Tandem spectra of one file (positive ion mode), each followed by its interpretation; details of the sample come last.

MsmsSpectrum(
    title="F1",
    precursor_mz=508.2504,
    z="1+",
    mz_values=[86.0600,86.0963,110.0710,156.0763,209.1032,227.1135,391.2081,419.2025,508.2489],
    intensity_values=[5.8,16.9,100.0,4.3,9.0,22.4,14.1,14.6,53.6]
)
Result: Ion C22H34N7O7+, likely [M+H]+ of C22H33N7O7; structure open. Class: Polypeptides. Confidence 0.95. RT = 1.6 min.
Ranked candidates for C22H33N7O7 [M+H]+: CCC(C)C(NC(=O)CNC(=O)C1CCC(=O)N1)C(=O)NC(Cc1cnc[nH]1)C(=O)NC(C)C(=O)O (in silico), p=0.21 | not listed, p=0.79
Peak formulas, by exact mass: 508.2489 C22H34N7O7+ precursor | 419.2025 C19H27N6O5+ (C3H7NO2 lost) | 391.2081 C18H27N6O4+ (C4H7NO3 lost) | 227.1135 C9H15N4O3+ | 209.1032 C9H13N4O2+ | 156.0763 C6H10N3O2+ | 110.0710 C5H8N3+ | 86.0963 C5H12N+ | 86.0600 C4H8NO+

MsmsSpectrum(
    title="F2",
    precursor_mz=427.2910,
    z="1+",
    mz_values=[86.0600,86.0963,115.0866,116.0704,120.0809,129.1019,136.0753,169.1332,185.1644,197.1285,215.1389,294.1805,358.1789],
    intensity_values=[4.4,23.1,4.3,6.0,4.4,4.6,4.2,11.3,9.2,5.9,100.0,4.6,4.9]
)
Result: Ion C21H39N4O5+, likely [M+H]+ of C21H38N4O5; structure open. Confidence 0.95. RT = 2.2 min.
Ranked candidates for C21H38N4O5 [M+H]+: CC(C)CC(NC(=O)C(N)C(C)C)C(=O)N1CCCC1C(=O)NC(C(=O)O)C(C)C, p=0.30 | CCC(C)C(NC(=O)C(N)C(C)C)C(=O)N1CCCC1C(=O)NC(C(=O)O)C(C)C (in silico), p=0.06 | CC(C)CC(N)C(=O)NC(C(=O)N1CCCC1C(=O)NC(C(=O)O)C(C)C)C(C)C (in silico), p=0.03 | CCC(C)C(N)C(=O)NC(C(=O)N1CCCC1C(=O)NC(C(=O)O)C(C)C)C(C)C (in silico), p=0.03 | not listed, p=0.58
Peak formulas, by exact mass: 294.1805 C15H24N3O3+ (C6H15NO2 lost) | 215.1389 C10H19N2O3+ | 197.1285 C10H17N2O2+ | 185.1644 C10H21N2O+ | 169.1332 C9H17N2O+ | 136.0753 C8H10NO+ | 129.1019 C6H13N2O+ | 120.0809 C8H10N+ | 116.0704 C5H10NO2+ | 115.0866 C5H11N2O+ | 86.0963 C5H12N+ | 86.0600 C4H8NO+

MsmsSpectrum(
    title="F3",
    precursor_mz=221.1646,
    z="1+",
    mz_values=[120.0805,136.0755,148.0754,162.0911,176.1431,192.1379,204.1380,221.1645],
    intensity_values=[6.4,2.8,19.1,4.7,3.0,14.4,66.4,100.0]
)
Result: Ion C13H21N2O+, likely [M+H]+ of C13H20N2O; structure open. Confidence 0.88. RT = 2.2 min.
Peak formulas, by exact mass: 221.1645 C13H21N2O+ precursor | 204.1380 C13H18NO+ (NH3 lost) | 192.1379 C12H18NO+ (CH3N lost) | 176.1431 C12H18N+ (CH3NO lost) | 162.0911 C10H12NO+ (C3H9N lost) | 148.0754 C9H10NO+ (C4H11N lost) | 136.0755 C8H10NO+ (C5H11N lost) | 120.0805 C8H10N+ (C5H11NO lost)

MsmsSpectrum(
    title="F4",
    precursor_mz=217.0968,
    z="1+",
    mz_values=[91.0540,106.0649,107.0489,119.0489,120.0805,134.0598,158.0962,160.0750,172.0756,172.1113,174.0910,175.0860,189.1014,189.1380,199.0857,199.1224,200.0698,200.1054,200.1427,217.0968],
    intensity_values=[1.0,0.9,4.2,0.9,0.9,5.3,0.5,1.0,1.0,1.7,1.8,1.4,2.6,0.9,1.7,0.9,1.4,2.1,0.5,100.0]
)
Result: The ion is C12H13N2O2+. Confidence 0.97. RT = 2.3 min.
Peak formulas, by exact mass: 217.0968 C12H13N2O2+ precursor | 200.0698 C12H10NO2+ (NH3 lost) | 199.0857 C12H11N2O+ (H2O lost) | 189.1014 C11H13N2O+ (CO lost) | 175.0860 C10H11N2O+ (C2H2O lost) | 174.0910 C11H12NO+ (HNCO lost) | 172.0756 C11H10NO+ (CH3NO lost) | 160.0750 C10H10NO+ (C2H3NO lost) | 158.0962 C11H12N+ (CHNO2 lost) | 134.0598 C8H8NO+ (C4H5NO lost) | 120.0805 C8H10N+ (C4H3NO2 lost) | 119.0489 C8H7O+ (C4H6N2O lost) | 107.0489 C7H7O+ (C5H6N2O lost) | 106.0649 C7H8N+ (C5H5NO2 lost) | 91.0540 C7H7+ (C5H6N2O2 lost)

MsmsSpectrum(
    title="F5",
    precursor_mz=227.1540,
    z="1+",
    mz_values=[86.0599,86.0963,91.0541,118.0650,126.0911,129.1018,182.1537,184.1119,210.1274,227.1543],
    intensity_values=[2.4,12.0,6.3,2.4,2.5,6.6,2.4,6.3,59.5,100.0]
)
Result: Ion C15H19N2+, likely [M+H]+ of C15H18N2; structure open. Confidence 0.86. RT = 2.7 min.
Ranked candidates for C15H18N2 [M+H]+: Pirlindole, Cc1ccc2c(c1)c1c3n2CCNC3CCC1, p=0.35 | c1cc2c3c(c1)c1c(n3CCNC2)CCCC1, p=0.11 | not listed, p=0.54
Peak formulas, by exact mass: 227.1543 C15H19N2+ precursor | 210.1274 C15H16N+ (NH3 lost) | 184.1119 C13H14N+ (C2H5N lost) | 118.0650 C8H8N+ (C7H11N lost) | 91.0541 C7H7+ (C8H12N2 lost) | 86.0963 C5H12N+ (C10H7N lost)

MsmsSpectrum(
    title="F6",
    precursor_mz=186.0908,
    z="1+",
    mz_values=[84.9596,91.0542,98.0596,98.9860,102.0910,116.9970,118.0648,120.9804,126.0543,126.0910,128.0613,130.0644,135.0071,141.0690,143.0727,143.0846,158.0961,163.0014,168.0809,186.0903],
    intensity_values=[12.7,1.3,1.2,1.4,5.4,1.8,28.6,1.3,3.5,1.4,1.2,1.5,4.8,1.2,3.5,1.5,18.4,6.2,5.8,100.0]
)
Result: The ion is C12H12NO+. Confidence 0.99. RT = 3.5 min.
Ranked candidates for C12H11NO [M+H]+: N-(2-ethynylphenyl)cyclopropanecarboxamide, C#Cc1ccccc1NC(=O)C1CC1, p=0.16 | N-(2-ethynylphenyl)but-2-enamide, C#Cc1ccccc1NC(=O)C=CC, p=0.09 | not listed, p=0.75
Peak formulas, by exact mass: 186.0903 C12H12NO+ precursor | 168.0809 C12H10N+ (H2O lost) | 158.0961 C11H12N+ (CO lost) | 143.0846 C11H11+ (HNCO lost) | 143.0727 C10H9N+• | 141.0690 C11H9+ (CH3NO lost) | 130.0644 C9H8N+ (C3H4O lost) | 118.0648 C8H8N+ (C4H4O lost) | 98.0596 C5H8NO+ (C7H4 lost) | 91.0542 C7H7+ (C5H5NO lost)

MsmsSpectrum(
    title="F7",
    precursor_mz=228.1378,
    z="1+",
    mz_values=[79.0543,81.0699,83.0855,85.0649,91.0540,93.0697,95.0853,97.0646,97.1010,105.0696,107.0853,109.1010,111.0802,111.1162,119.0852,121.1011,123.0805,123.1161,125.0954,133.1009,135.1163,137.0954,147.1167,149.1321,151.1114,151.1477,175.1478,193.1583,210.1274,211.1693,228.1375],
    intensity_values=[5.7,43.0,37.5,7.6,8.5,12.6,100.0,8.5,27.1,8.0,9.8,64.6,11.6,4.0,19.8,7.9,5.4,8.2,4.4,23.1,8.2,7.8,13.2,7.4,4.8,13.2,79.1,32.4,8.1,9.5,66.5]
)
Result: The ion is C15H18NO+. Confidence 0.97. RT = 3.7 min.
Peak formulas, by exact mass: 228.1375 C15H18NO+ precursor | 210.1274 C15H16N+ (H2O lost) | 151.1114 C10H15O+ (C5H3N lost) | 147.1167 C11H15+ (C4H3NO lost) | 137.0954 C9H13O+ (C6H5N lost) | 135.1163 C10H15+ (C5H3NO lost) | 133.1009 C10H13+ (C5H5NO lost) | 125.0954 C8H13O+ (C7H5N lost) | 123.1161 C9H15+ (C6H3NO lost) | 123.0805 C8H11O+ (C7H7N lost) | 121.1011 C9H13+ (C6H5NO lost) | 119.0852 C9H11+ (C6H7NO lost) | 111.0802 C7H11O+ (C8H7N lost) | 109.1010 C8H13+ (C7H5NO lost) | 107.0853 C8H11+ (C7H7NO lost) | 105.0696 C8H9+ (C7H9NO lost) | 97.1010 C7H13+ (C8H5NO lost) | 97.0646 C6H9O+ (C9H9N lost) | 95.0853 C7H11+ (C8H7NO lost) | 93.0697 C7H9+ (C8H9NO lost) | 91.0540 C7H7+ (C8H11NO lost) | 85.0649 C5H9O+ (C10H9N lost) | 83.0855 C6H11+ (C9H7NO lost) | 81.0699 C6H9+ (C9H9NO lost) | 79.0543 C6H7+ (C9H11NO lost)

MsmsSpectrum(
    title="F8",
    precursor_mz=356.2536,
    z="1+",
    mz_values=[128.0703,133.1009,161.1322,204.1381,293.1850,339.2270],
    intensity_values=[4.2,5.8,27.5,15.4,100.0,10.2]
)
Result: Ion C18H34N3O4+, likely [M+NH4]+ of C18H30N2O4; structure open. Confidence 0.71. RT = 4.4 min.
Peak formulas, by exact mass: 339.2270 C18H31N2O4+ (NH3 lost) | 293.1850 C16H25N2O3+ (C2H9NO lost) | 161.1322 C12H17+ (C6H17N3O4 lost) | 133.1009 C10H13+ | 128.0703 C6H10NO2+

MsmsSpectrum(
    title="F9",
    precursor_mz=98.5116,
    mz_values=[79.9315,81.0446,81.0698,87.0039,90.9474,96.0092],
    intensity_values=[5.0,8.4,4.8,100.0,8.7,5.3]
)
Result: No confident match or formula. RT = 4.7 min

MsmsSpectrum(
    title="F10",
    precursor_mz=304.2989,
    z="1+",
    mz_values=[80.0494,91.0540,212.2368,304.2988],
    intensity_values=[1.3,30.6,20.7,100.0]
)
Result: The ion is C21H38N+. Class: Benzene and substituted derivatives. Confidence 1.00. RT = 5.0 min.
Peak formulas, by exact mass: 304.2988 C21H38N+ precursor | 212.2368 C14H30N+ (C7H8 lost) | 91.0540 C7H7+ | 80.0494 C5H6N+

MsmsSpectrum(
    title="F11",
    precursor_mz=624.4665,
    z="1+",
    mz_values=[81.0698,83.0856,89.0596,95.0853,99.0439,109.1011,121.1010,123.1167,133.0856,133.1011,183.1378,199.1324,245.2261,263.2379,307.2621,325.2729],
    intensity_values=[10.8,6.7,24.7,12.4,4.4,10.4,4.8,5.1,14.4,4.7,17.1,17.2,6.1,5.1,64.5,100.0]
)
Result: Ion C32H66NO10+, likely [M+NH4]+ of C32H62O10; structure open. Confidence 0.99. RT = 5.8 min.
Peak formulas, by exact mass: 325.2729 C20H37O3+ | 307.2621 C20H35O2+ | 245.2261 C18H29+ | 199.1324 C11H19O3+ | 183.1378 C11H19O2+ | 133.1011 C10H13+ | 133.0856 C6H13O3+ | 123.1167 C9H15+ | 121.1010 C9H13+ | 109.1011 C8H13+ | 99.0439 C5H7O2+ | 95.0853 C7H11+ | 89.0596 C4H9O2+ | 83.0856 C6H11+ | 81.0698 C6H9+

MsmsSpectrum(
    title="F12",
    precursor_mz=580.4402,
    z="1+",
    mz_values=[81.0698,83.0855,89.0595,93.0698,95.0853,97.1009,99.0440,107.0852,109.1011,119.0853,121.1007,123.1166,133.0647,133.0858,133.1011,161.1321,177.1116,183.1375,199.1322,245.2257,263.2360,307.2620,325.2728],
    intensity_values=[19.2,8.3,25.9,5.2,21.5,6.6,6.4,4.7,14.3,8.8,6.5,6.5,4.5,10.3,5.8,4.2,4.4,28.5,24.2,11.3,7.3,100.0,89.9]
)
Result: Ion C30H62NO9+, likely [M+NH4]+ of C30H58O9; structure open. Confidence 0.96. RT = 5.9 min.
Ranked candidates for C30H58O9 [M+NH4]+: CCCCCCC(O)CC=CCCCCCCCC(=O)OCCOCCOCCOCCOCCOCCO (in silico), p=0.09 | CCCCCCCCC1OC1CCCCCCCC(=O)OCCOCCOCCOCCOCCOCCO (in silico), p=0.03 | not listed, p=0.88
Peak formulas, by exact mass: 307.2620 C20H35O2+ | 263.2360 C18H31O+ | 245.2257 C18H29+ | 199.1322 C11H19O3+ | 183.1375 C11H19O2+ | 177.1116 C8H17O4+ | 161.1321 C12H17+ | 133.1011 C10H13+ | 133.0858 C6H13O3+ | 133.0647 C9H9O+ | 123.1166 C9H15+ | 121.1007 C9H13+ | 119.0853 C9H11+ | 109.1011 C8H13+ | 107.0852 C8H11+ | 99.0440 C5H7O2+ | 97.1009 C7H13+ | 95.0853 C7H11+ | 93.0698 C7H9+ | 89.0595 C4H9O2+ | 83.0855 C6H11+ | 81.0698 C6H9+

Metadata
Species: Homo sapiens
Acquired on: Q Exactive
This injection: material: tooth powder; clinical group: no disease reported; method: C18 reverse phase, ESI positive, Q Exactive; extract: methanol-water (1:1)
Data set: phase2 1000 teeth
Tags: Teeth, Stains
